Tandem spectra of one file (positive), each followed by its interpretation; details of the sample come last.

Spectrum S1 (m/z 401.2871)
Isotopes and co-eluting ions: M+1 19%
401.2873 / 999 "precursor", 86.0969 / 290 "C5H12N+", 175.1192 / 239 "C6H15N4O2+",
199.1806 / 96 "C11H23N2O+", 70.0652 / 86 "C4H8N+", 271.1763 / 57 "C12H23N4O3+ loss of C6H14N2O",
156.1136 / 52 "C7H14N3O+", 116.0706 / 48 "C5H10NO2+", 72.0807 / 47 "C4H10N+",
158.0926 / 41 "C6H12N3O2+", 60.0559 / 38, 84.0810 / 25 "C5H10N+",
84.0448 / 23 "C4H6NO+", 115.0864 / 22 "C5H11N2O+", 112.0867 / 21 "C5H10N3+",
130.0980 / 15 "C5H12N3O+", 227.1754 / 14 "C12H23N2O2+ loss of C6H14N4O2", 110.0707 / 14 "C5H8N3+",
288.2020 / 14, 148.0605 / 12 "C5H10NO4+", 366.2493 / 10,
384.2610 / 10
ID: isoleucylleucylarginine, CCC(C)C(N)C(=O)NC(CC(C)C)C(=O)NC(CCCN=C(N)N)C(=O)O or a close isomer (C18H36N6O4, [M+H]+). Likely class: Polypeptides. RT = 2.7 min CE 30.
Structure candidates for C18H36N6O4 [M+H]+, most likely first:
  leucylleucylarginine, CC(C)CC(N)C(=O)NC(CC(C)C)C(=O)NC(CCCN=C(N)N)C(=O)O: 0.30
  isoleucylleucylarginine, CCC(C)C(N)C(=O)NC(CC(C)C)C(=O)NC(CCCN=C(N)N)C(=O)O: 0.04
  leucylisoleucylarginine, CCC(C)C(NC(=O)C(N)CC(C)C)C(=O)NC(CCCN=C(N)N)C(=O)O: 0.03
  other: 0.63

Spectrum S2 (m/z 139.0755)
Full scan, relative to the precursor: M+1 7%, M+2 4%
93.0702 / 999 "C7H9+ loss of CH2O2", 79.0546 / 858 "C6H7+ loss of C2H4O2", 97.0651 / 497 "C6H9O+ loss of C2H2O",
139.0757 / 232 "precursor", 61.0287 / 206 "C2H5O2+ loss of C6H6", 116.9659 / 156,
111.9683 / 81, 121.0647 / 80 "C8H9O+ loss of H2O", 115.9696 / 65,
91.0547 / 63 "C7H7+ loss of CH4O2", 95.0495 / 50 "C6H7O+ loss of C2H4O", 105.0448 / 39,
80.9459 / 32
ID: C8H11O2+; most likely C8H10O2 as [M+H]+. No structure assigned. RT = 2.6 min CE 30.

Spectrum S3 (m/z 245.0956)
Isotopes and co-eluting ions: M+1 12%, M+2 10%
181.0972 / 999 "C9H13N2O2+ loss of CH4OS", 245.0955 / 135 "precursor", 86.0969 / 122 "C5H12N+ loss of C5H5NO3S",
142.0323 / 105 "C6H8NOS+ loss of C4H9NO2", 185.0017 / 34, 170.0269 / 33,
125.0709 / 32, 84.0813 / 31
ID: The ion is C10H17N2O3S+. RT = 2.7 min CE 30.
Structure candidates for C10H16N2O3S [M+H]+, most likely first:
  Cyclo(L-Pro-OMet), C[S+]([O-])CCC1NC(=O)C2CCCN2C1=O: 0.10
  other: 0.90

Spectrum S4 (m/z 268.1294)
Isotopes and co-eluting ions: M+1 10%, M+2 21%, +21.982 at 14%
251.1027 / 999 "C12H15N2O4+ loss of NH3", 162.0914 / 454 "C10H12NO+ loss of C2H6N2O3", 268.1305 / 452 "precursor",
223.1080 / 431 "C11H15N2O3+ loss of CH3NO", 84.0813 / 377 "C5H10N+ loss of C7H8N2O4", 130.0865 / 240 "C6H12NO2+ loss of C6H6N2O2",
205.0974 / 195 "C11H13N2O2+ loss of CH5NO2", 136.0620 / 66, 245.2298 / 50,
70.0650 / 49 "C4H8N+ loss of C8H10N2O4", 165.1021 / 45 "C9H13N2O+ loss of C3H5NO3", 86.0970 / 43 "C5H12N+ loss of C7H6N2O4",
74.0712 / 43, 122.0234 / 43 "C6H4NO2+ loss of C6H14N2O2", 120.0807 / 42 "C8H10N+ loss of C4H8N2O4",
206.0818 / 41 "C11H12NO3+ loss of CH6N2O", 116.0704 / 31, 73.0467 / 31,
210.8534 / 30
ID: C12H18N3O4+; most likely C12H17N3O4 as [M+H]+. No structure assigned. RT = 2.6 min CE 30.
Structure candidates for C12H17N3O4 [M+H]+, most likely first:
  NC(CCCCNC(=O)c1ccc[nH]c1=O)C(=O)O (in silico): 0.12
  other: 0.88

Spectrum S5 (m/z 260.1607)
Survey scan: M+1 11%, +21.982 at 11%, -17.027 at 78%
143.0817 / 999 "C6H11N2O2+ loss of C5H11NO2", 115.0866 / 819 "C5H11N2O+ loss of C6H11NO3", 118.0863 / 471 "C5H12NO2+ loss of C6H10N2O2",
72.0808 / 364 "C4H10N+ loss of C7H12N2O4", 189.1236 / 332 "C8H17N2O3+ loss of C3H5NO", 84.0814 / 135 "C5H10N+ loss of C6H12N2O4",
86.0968 / 125 "C5H12N+ loss of C6H10N2O4", 147.1129 / 113 "C6H15N2O2+ loss of C5H7NO2", 260.1609 / 94 "precursor",
129.1023 / 80 "C6H13N2O+ loss of C5H9NO3", 143.1182 / 64 "C7H15N2O+ loss of C4H7NO3", 130.0863 / 62 "C6H12NO2+ loss of C5H10N2O2",
70.0653 / 62 "C4H8N+ loss of C7H14N2O4", 56.0499 / 44 "C3H6N+"
ID: C11H22N3O4+; most likely C11H21N3O4 as [M+H]+. No structure assigned. RT = 2.6 min CE 30.
Structure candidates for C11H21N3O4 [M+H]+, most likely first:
  Ala-Ala-Val, CC(N)C(=O)NC(C)C(=O)NC(C(=O)O)C(C)C: 0.30
  other: 0.70

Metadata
Mass spectrometer: Thermo Q Exactive Orbitrap
Run type: pooled QC
Sample: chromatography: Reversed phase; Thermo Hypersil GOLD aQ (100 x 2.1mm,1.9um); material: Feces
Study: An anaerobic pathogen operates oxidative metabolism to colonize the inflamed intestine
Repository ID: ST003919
